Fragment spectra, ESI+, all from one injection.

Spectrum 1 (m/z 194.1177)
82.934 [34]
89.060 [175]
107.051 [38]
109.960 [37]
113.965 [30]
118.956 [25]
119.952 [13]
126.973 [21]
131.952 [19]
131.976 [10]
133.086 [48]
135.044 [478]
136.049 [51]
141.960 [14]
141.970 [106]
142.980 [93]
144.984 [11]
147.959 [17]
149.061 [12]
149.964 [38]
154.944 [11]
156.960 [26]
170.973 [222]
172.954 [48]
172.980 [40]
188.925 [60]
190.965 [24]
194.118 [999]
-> Ion formula C11H16NO2+; adduct and structure open. Confidence 0.90. Retention 503 s.
Peak assignments: 135.044 C8H7O2+ (loss of C3H9N); 194.118 precursor

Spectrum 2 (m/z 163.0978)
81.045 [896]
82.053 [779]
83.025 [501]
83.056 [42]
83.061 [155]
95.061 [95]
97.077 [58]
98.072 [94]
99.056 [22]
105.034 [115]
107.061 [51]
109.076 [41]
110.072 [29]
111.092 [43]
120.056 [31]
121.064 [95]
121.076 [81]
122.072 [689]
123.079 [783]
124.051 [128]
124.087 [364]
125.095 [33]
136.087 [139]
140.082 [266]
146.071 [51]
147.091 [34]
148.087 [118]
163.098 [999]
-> Ion formula C8H11N4+; adduct and structure open. Confidence 1.00. Retention 455 s.
Peak assignments: 81.045 C4H5N2+ (loss of C4H6N2); 83.061 C4H7N2+ (loss of C4H4N2); 95.061 C5H7N2+ (loss of C3H4N2); 97.077 C5H9N2+ (loss of C3H2N2); 98.072 C4H8N3+ (loss of C4H3N); 107.061 C6H7N2+ (loss of C2H4N2); 109.076 C6H9N2+ (loss of C2H2N2); 121.064 C6H7N3+•; 121.076 C7H9N2+ (loss of CH2N2); 122.072 C6H8N3+ (loss of C2H3N); 123.079 C6H9N3+•; 124.087 C6H10N3+ (loss of C2HN); 136.087 C7H10N3+ (loss of HCN); 146.071 C8H8N3+ (loss of NH3); 163.098 precursor

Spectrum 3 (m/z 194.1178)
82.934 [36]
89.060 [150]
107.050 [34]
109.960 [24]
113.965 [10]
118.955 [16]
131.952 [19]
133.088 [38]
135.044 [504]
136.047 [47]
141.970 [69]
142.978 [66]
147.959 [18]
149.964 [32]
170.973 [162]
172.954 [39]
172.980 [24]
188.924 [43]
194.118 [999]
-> Ion formula C11H16NO2+; adduct and structure open. Confidence 0.90. Retention 508 s.
Peak assignments: 107.050 C7H7O+ (loss of C4H9NO); 135.044 C8H7O2+ (loss of C3H9N); 194.118 precursor

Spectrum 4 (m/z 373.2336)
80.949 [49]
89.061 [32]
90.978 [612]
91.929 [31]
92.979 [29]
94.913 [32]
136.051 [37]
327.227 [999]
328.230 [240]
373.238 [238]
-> No confident match or formula. Retention 462 s.

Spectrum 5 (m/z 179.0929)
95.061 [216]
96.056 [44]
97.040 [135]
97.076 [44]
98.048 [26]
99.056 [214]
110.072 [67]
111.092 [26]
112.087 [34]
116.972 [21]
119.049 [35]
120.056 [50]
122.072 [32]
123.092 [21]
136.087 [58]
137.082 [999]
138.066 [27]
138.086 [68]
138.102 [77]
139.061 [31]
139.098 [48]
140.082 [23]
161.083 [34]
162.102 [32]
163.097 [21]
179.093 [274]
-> Ion formula C8H11N4O+; adduct and structure open. Confidence 0.96. Retention 460 s.
Peak assignments: 95.061 C5H7N2+ (loss of C3H4N2O); 96.056 C4H6N3+ (loss of C4H5NO); 97.040 C4H5N2O+ (loss of C4H6N2); 97.076 C5H9N2+ (loss of C3H2N2O); 99.056 C4H7N2O+ (loss of C4H4N2); 110.072 C5H8N3+ (loss of C3H3NO); 120.056 C6H6N3+ (loss of C2H5NO); 136.087 C7H10N3+ (loss of HNCO); 137.082 C6H9N4+ (loss of C2H2O); 179.093 precursor

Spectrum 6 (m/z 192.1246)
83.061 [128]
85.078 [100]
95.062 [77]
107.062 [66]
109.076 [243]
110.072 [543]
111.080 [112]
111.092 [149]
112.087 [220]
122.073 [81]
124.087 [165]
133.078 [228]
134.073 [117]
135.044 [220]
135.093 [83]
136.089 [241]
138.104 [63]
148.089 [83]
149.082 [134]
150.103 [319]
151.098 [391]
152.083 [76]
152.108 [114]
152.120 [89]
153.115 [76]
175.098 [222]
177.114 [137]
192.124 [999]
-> Ion formula C9H14N5+; adduct and structure open. Confidence 0.96. Retention 454 s.
Peak assignments: 83.061 C4H7N2+; 109.076 C6H9N2+ (loss of C3H5N3); 110.072 C5H8N3+ (loss of C4H6N2); 111.092 C6H11N2+ (loss of C3H3N3); 112.087 C5H10N3+ (loss of C4H4N2); 124.087 C6H10N3+ (loss of C3H4N2); 149.082 C7H9N4+ (loss of C2H5N); 150.103 C8H12N3+ (loss of CH2N2); 151.098 C7H11N4+ (loss of C2H3N); 175.098 C9H11N4+ (loss of NH3); 192.124 precursor

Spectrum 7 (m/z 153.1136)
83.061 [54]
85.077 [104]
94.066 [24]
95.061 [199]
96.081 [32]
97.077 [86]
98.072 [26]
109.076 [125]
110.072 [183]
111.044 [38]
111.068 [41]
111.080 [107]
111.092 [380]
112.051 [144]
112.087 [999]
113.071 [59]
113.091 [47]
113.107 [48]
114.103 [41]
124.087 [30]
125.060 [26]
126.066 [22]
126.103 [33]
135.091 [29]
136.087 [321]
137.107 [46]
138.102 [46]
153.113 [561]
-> Ion formula C7H13N4+; adduct and structure open. Confidence 1.00. Retention 461 s.
Peak assignments: 83.061 C4H7N2+ (loss of C3H6N2); 85.077 C4H9N2+ (loss of C3H4N2); 95.061 C5H7N2+ (loss of C2H6N2); 97.077 C5H9N2+ (loss of C2H4N2); 109.076 C6H9N2+ (loss of CH4N2); 110.072 C5H8N3+ (loss of C2H5N); 111.092 C6H11N2+ (loss of CH2N2); 112.087 C5H10N3+ (loss of C2H3N); 113.107 C6H13N2+ (loss of CN2); 114.103 C5H12N3+ (loss of C2HN); 136.087 C7H10N3+ (loss of NH3); 153.113 precursor

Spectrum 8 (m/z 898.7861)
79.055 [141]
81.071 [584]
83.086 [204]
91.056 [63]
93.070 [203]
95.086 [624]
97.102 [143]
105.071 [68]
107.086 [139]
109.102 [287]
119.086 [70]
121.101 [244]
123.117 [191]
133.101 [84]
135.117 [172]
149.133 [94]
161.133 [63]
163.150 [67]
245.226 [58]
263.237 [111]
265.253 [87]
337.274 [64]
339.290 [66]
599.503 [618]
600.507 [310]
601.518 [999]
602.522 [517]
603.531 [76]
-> [M+NH4]+ of TG 54:5, C57H100O6 (rule-based lipid annotation). Retention 461 s.
Peak assignments: 79.055 C6H7+; 81.071 C6H9+; 83.086 C6H11+; 93.070 C7H9+; 95.086 C7H11+; 97.102 C7H13+; 107.086 C8H11+; 109.102 C8H13+; 119.086 C9H11+; 121.101 C9H13+; 133.101 C10H13+; 135.117 C10H15+; 149.133 C11H17+; 161.133 C12H17+; 245.226 C18H29+; 263.237 C18H31O+; 265.253 C18H33O+; 337.274 C21H37O3+; 339.290 C21H39O3+; 599.503 C39H67O4+; 601.518 C39H69O4+

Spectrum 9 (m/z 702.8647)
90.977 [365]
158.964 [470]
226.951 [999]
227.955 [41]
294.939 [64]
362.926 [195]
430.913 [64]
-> Unknown. Retention 466 s.

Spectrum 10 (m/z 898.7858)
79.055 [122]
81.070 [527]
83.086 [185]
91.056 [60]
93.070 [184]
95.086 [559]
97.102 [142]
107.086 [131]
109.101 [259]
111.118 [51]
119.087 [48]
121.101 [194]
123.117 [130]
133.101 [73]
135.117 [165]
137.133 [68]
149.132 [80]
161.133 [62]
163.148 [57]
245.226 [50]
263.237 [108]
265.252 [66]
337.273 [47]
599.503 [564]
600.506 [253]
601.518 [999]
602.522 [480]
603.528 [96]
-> Level 3: TG 54:5 | C57H100O6 | [M+NH4]+. Sum composition; the individual chains are not resolved. Retention 455 s.
Peak assignments: 79.055 C6H7+; 81.070 C6H9+; 83.086 C6H11+; 93.070 C7H9+; 95.086 C7H11+; 97.102 C7H13+; 107.086 C8H11+; 109.101 C8H13+; 121.101 C9H13+; 133.101 C10H13+; 135.117 C10H15+; 137.133 C10H17+; 149.132 C11H17+; 161.133 C12H17+; 163.148 C12H19+; 245.226 C18H29+; 263.237 C18H31O+; 599.503 C39H67O4+; 601.518 C39H69O4+

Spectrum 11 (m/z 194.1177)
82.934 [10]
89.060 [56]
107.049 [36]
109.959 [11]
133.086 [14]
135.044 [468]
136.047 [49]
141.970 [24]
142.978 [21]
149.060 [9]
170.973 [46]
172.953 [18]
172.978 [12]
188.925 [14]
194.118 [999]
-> Ion formula C11H16NO2+; adduct and structure open. Confidence 0.99. Retention 513 s.
Peak assignments: 107.049 C7H7O+ (loss of C4H9NO); 135.044 C8H7O2+ (loss of C3H9N); 194.118 precursor

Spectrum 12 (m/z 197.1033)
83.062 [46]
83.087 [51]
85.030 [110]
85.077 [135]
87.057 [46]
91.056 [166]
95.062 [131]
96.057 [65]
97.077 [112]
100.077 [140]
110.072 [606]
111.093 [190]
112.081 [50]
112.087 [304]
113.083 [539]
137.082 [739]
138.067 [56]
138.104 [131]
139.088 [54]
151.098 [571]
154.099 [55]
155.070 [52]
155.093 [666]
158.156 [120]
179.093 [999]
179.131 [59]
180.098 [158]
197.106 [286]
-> Ion C8H13N4O2+, likely [M+H]+ of C8H12N4O2; structure open. Confidence 0.87. Retention 459 s.
Peak assignments: 83.062 C4H7N2+; 83.087 C6H11+; 85.030 C4H5O2+; 96.057 C4H6N3+; 110.072 C5H8N3+ (loss of C3H5NO2); 112.087 C5H10N3+ (loss of C3H3NO2); 113.083 C4H9N4+ (loss of C4H4O2); 137.082 C6H9N4+ (loss of C2H4O2); 138.067 C6H8N3O+ (loss of C2H5NO); 151.098 C7H11N4+ (loss of CH2O2); 154.099 C7H12N3O+ (loss of HNCO); 155.093 C6H11N4O+ (loss of C2H2O); 179.093 C8H11N4O+ (loss of H2O)

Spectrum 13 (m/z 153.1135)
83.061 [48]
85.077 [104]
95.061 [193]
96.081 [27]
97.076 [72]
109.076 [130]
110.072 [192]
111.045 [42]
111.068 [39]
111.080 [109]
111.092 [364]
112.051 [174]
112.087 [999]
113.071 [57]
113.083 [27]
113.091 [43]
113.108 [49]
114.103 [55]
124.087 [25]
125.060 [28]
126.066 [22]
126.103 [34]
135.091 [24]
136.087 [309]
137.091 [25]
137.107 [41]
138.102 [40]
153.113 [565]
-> Ion formula C7H13N4+; adduct and structure open. Confidence 1.00. Retention 454 s.
Peak assignments: 83.061 C4H7N2+ (loss of C3H6N2); 85.077 C4H9N2+ (loss of C3H4N2); 95.061 C5H7N2+ (loss of C2H6N2); 97.076 C5H9N2+ (loss of C2H4N2); 109.076 C6H9N2+ (loss of CH4N2); 110.072 C5H8N3+ (loss of C2H5N); 111.092 C6H11N2+ (loss of CH2N2); 112.087 C5H10N3+ (loss of C2H3N); 113.108 C6H13N2+ (loss of CN2); 114.103 C5H12N3+ (loss of C2HN); 136.087 C7H10N3+ (loss of NH3); 153.113 precursor

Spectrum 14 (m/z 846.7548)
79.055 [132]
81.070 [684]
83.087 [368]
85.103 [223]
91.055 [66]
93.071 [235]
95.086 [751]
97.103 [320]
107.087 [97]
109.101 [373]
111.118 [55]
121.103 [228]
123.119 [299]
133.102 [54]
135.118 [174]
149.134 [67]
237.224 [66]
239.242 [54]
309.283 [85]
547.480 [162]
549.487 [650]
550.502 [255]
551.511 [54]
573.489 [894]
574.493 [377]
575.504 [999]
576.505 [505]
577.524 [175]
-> triacylglycerol; TG 50:3; C53H96O6; [M+NH4]+. Only the total of carbons and double bonds is known. Retention 458 s.
Peak assignments: 79.055 C6H7+; 81.070 C6H9+; 91.055 C7H7+; 95.086 C7H11+; 109.101 C8H13+; 111.118 C8H15+; 133.102 C10H13+; 135.118 C10H15+; 573.489 C37H65O4+; 575.504 C37H67O4+; 577.524 C37H69O4+

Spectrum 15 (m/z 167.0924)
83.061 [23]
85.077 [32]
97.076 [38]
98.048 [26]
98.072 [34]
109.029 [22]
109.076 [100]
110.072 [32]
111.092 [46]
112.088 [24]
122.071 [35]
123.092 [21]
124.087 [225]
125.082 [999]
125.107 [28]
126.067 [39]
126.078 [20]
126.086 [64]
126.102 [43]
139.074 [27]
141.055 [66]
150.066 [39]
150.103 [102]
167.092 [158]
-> Ion formula C7H11N4O+; adduct and structure open. Likely class: Organonitrogen compounds. Confidence 0.98. Retention 461 s.
Peak assignments: 109.076 C6H9N2+ (loss of CH2N2O); 111.092 C6H11N2+ (loss of CN2O); 124.087 C6H10N3+ (loss of HNCO); 125.082 C5H9N4+ (loss of C2H2O); 167.092 precursor

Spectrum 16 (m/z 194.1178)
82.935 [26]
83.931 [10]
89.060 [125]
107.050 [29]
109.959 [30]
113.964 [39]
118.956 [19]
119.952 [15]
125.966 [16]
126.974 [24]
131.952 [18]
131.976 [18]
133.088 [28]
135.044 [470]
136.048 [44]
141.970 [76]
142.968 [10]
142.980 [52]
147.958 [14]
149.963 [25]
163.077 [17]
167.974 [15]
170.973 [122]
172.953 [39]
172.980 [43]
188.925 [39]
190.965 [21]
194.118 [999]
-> Ion formula C11H16NO2+; adduct and structure open. Confidence 0.90. Retention 497 s.
Peak assignments: 107.050 C7H7O+ (loss of C4H9NO); 135.044 C8H7O2+ (loss of C3H9N); 194.118 precursor

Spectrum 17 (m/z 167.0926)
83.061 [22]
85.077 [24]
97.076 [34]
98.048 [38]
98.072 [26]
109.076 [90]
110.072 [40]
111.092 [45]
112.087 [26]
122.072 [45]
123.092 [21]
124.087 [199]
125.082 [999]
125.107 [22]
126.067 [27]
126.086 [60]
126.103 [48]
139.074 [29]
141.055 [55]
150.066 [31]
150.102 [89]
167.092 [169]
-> Ion C7H11N4O+, likely [M+H]+ of C7H10N4O; structure open. Likely class: Organonitrogen compounds. Confidence 0.93. Retention 455 s.
Structure candidates for C7H10N4O [M+H]+, most likely first: 0.06 CC(=O)Nc1nc(C)nc(C)n1 (in silico); 0.05 CC(=O)Nc1nnc(C)c(C)n1 (in silico); 0.04 N-[6-(methylamino)pyrimidin-4-yl]acetamide, CNc1cc(NC(C)=O)ncn1; 0.85 other
Peak assignments: 109.076 C6H9N2+ (loss of CH2N2O); 110.072 C5H8N3+ (loss of C2H3NO); 111.092 C6H11N2+ (loss of CN2O); 122.072 C6H8N3+ (loss of CH3NO); 124.087 C6H10N3+ (loss of HNCO); 125.082 C5H9N4+ (loss of C2H2O); 167.092 precursor

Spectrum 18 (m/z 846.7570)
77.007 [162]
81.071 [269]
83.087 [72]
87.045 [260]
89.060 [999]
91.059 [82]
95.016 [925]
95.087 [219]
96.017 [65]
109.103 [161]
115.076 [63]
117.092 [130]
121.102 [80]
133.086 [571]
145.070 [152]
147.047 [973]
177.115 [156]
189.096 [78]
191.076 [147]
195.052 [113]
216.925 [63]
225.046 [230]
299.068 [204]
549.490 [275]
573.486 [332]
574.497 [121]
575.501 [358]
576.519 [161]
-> [M+NH4]+ of TG 50:3, C53H96O6 (rule-based lipid annotation). Only the total of carbons and double bonds is known. Retention 463 s.
Peak assignments: 81.071 C6H9+; 83.087 C6H11+; 87.045 C4H7O2+; 115.076 C6H11O2+; 117.092 C6H13O2+; 121.102 C9H13+; 549.490 C35H65O4+; 574.497 C37H66O4+•

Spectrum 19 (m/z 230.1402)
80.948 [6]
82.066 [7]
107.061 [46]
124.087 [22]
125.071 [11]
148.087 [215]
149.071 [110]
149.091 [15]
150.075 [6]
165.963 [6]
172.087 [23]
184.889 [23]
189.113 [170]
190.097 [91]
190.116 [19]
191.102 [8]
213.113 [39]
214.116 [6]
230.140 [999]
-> Ion formula C12H16N5+; adduct and structure open. Confidence 0.94. Retention 466 s.
Peak assignments: 107.061 C6H7N2+; 124.087 C6H10N3+; 148.087 C8H10N3+ (loss of C4H6N2); 172.087 C10H10N3+ (loss of C2H6N2); 189.113 C10H13N4+ (loss of C2H3N); 213.113 C12H13N4+ (loss of NH3); 230.140 precursor

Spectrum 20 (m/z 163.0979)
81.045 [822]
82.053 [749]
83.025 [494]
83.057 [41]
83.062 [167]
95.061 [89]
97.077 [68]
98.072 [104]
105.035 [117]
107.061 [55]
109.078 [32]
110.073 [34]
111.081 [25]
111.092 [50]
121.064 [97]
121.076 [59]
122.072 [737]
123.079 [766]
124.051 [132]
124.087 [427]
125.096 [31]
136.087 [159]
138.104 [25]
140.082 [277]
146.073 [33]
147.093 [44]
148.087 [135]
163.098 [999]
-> Ion formula C8H11N4+; adduct and structure open. Confidence 1.00. Retention 461 s.
Peak assignments: 81.045 C4H5N2+ (loss of C4H6N2); 95.061 C5H7N2+ (loss of C3H4N2); 97.077 C5H9N2+ (loss of C3H2N2); 98.072 C4H8N3+ (loss of C4H3N); 107.061 C6H7N2+ (loss of C2H4N2); 121.064 C6H7N3+•; 121.076 C7H9N2+ (loss of CH2N2); 122.072 C6H8N3+ (loss of C2H3N); 123.079 C6H9N3+•; 124.087 C6H10N3+ (loss of C2HN); 136.087 C7H10N3+ (loss of HCN); 163.098 precursor

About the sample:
Listed for the study as a whole: Homo sapiens, environmental samples
Acquired on: Orbitrap (Q-Exactive)
Preparation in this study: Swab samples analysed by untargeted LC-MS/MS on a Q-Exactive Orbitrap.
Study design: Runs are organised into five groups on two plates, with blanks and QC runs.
Material: swab
